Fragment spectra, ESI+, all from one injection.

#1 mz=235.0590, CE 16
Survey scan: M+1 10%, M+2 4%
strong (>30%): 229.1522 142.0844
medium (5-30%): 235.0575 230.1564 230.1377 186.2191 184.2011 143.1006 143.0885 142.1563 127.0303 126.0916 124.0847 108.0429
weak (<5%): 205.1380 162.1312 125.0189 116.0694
No annotation. Observed at 6.9 min.

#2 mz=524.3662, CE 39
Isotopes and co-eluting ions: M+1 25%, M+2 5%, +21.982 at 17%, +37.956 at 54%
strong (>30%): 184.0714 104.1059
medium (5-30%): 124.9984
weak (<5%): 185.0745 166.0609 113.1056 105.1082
Level 3: LPC 18:0 | C26H54NO7P | [M+H]+. Observed at 4.9 min.
Annotated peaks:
- 184.0714 C5H15NO4P+
- 124.9984 C2H6O4P+
- 104.1059 C5H14NO+

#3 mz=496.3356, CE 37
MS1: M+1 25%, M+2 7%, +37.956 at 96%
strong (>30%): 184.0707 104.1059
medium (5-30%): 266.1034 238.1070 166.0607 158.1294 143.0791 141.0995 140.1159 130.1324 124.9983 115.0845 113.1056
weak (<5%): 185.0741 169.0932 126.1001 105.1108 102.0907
LPC 16:0, C24H50NO7P, [M+H]+; lysophosphatidylcholine by its class-specific fragments. Observed at 5.1 min.
Annotated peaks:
- 184.0707 C5H15NO4P+
- 166.0607 C5H13NO3P+
- 124.9983 C2H6O4P+
- 104.1059 C5H14NO+
- 102.0907 C5H12NO+

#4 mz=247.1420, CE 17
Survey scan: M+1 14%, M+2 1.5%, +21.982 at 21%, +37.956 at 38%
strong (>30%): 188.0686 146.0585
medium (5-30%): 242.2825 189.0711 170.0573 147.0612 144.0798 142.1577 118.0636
Ion formula C14H19N2O2+; adduct and structure open. Class: Carboxylic acids and derivatives. Observed at 4.7 min.
Annotated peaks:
- 188.0686 C11H10NO2+ loss of C3H9N
- 146.0585 C9H8NO+
- 144.0798 C10H10N+
- 118.0636 C8H8N+

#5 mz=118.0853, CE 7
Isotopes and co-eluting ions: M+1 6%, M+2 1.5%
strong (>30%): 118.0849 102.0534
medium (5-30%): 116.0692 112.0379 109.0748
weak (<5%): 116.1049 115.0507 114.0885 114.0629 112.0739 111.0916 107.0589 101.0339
Ion formula C5H12NO2+; adduct and structure open. Observed at 7.4 min.
Annotated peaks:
- 118.0849 C5H12NO2+ precursor
- 102.0534 C4H8NO2+ loss of CH4

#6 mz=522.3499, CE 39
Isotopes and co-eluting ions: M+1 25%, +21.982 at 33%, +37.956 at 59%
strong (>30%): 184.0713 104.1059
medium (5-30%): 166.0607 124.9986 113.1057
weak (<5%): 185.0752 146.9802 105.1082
Ion formula C26H53NO7P+; adduct and structure open. Class: Glycerophospholipids. Observed at 4.9 min.
Annotated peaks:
- 184.0713 C5H15NO4P+
- 166.0607 C5H13NO3P+
- 124.9986 C2H6O4P+
- 104.1059 C5H14NO+

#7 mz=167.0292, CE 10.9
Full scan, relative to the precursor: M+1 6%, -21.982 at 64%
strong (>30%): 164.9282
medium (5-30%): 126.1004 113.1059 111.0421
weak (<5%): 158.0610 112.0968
No confident match or formula. Observed at 6.4 min.

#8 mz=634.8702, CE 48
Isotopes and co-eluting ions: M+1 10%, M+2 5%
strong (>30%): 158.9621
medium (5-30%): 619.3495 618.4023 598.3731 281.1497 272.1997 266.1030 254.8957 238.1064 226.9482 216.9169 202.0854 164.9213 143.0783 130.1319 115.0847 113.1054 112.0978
Unassigned. Observed at 6.1 min.

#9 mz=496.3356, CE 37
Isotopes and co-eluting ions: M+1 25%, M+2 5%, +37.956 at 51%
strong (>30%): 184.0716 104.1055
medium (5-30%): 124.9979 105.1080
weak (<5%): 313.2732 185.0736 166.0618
[M+H]+ of LPC 16:0, C24H50NO7P (rule-based lipid annotation). Observed at 4.9 min.
Annotated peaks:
- 184.0716 C5H15NO4P+
- 166.0618 C5H13NO3P+
- 124.9979 C2H6O4P+
- 104.1055 C5H14NO+

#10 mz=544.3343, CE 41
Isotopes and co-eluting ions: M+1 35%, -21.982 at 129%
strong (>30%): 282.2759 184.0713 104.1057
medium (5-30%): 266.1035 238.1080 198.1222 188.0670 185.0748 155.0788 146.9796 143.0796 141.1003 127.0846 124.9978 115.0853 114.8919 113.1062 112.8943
Ion formula C28H51NO7P+; adduct and structure open. Class: Glycerophospholipids. Observed at 4.7 min.
Annotated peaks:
- 282.2759 C18H36NO+
- 266.1035 C14H19O3P+•
- 188.0670 C4H15NO5P+
- 184.0713 C5H15NO4P+
- 104.1057 C5H14NO+

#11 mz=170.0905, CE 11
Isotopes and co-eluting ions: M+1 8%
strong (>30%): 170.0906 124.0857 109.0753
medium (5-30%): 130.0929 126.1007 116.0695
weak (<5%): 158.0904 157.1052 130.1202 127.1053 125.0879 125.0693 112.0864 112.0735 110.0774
C7H12N3O2+; most likely C7H11N3O2 as [M+H]+. No structure assigned. Observed at 7.3 min.
Structure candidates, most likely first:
- 0.07 1-Methyl-L-histidine, Cn1cnc(CC(N)C(=O)O)c1 as [M+H]+
- 0.04 3-methylhistidine, C[n+]1c[nH]cc1CC(N)C(=O)O as [M+H]+
- 0.89 none of these
Annotated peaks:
- 170.0906 C7H12N3O2+ precursor
- 126.1007 C6H12N3+ loss of CO2
- 125.0693 C6H9N2O+ loss of CH3NO
- 124.0857 C6H10N3+ loss of CH2O2
- 116.0695 C5H10NO2+ loss of C2H2N2
- 112.0864 C5H10N3+ loss of C2H2O2
- 109.0753 C6H9N2+ loss of CH3NO2

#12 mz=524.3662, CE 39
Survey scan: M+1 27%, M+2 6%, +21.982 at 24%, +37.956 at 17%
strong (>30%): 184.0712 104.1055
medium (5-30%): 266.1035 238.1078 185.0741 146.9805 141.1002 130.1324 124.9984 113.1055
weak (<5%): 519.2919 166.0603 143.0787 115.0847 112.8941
Ion formula C26H55NO7P+; adduct and structure open. Class: Glycerophospholipids. Observed at 4.7 min.
Annotated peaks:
- 184.0712 C5H15NO4P+
- 124.9984 C2H6O4P+
- 104.1055 C5H14NO+

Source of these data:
Source: Homo sapiens
Instrument: Agilent 6550 QTOF
Sample: method: HILIC positive mode; material: follicular fluid; clinical group: unexplained infertility; fertility status: UI; sample source: Follicular fluid
Study: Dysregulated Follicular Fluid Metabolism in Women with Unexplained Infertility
